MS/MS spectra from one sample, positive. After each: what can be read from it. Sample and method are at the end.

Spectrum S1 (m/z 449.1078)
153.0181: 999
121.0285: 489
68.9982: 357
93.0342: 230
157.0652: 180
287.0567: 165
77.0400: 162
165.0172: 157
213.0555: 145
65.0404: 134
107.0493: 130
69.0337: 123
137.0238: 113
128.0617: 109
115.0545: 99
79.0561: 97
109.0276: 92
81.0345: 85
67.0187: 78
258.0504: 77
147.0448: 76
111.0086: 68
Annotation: Composition C21H21O11+; not identified further.
Peak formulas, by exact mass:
  213.0555 C13H9O3+
  157.0652 C11H9O+
  153.0181 C7H5O4+
  147.0448 C9H7O2+
  137.0238 C7H5O3+
  128.0617 C10H8+•
  121.0285 C7H5O2+
  115.0545 C9H7+
  111.0086 C5H3O3+
  109.0276 C6H5O2+
  107.0493 C7H7O+
  93.0342 C6H5O+
  69.0337 C4H5O+
  67.0187 C4H3O+

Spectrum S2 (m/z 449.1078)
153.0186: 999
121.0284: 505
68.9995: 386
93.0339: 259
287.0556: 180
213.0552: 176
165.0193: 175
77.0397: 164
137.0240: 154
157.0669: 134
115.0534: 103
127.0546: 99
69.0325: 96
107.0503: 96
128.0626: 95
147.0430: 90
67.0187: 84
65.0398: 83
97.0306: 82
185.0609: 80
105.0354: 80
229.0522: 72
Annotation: Composition C21H21O11+; not identified further.
Peak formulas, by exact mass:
  287.0556 C15H11O6+
  213.0552 C13H9O3+
  153.0186 C7H5O4+
  137.0240 C7H5O3+
  127.0546 C10H7+
  121.0284 C7H5O2+
  115.0534 C9H7+
  93.0339 C6H5O+
  69.0325 C4H5O+
  67.0187 C4H3O+

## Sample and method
Organism or sample type: Ginkgo biloba
Instrument: 6520B Q-TOF LC/MS
Sample: run type: standard
Title: MS/MS spectra of 48 purified compounds from Ginkgo Biloba
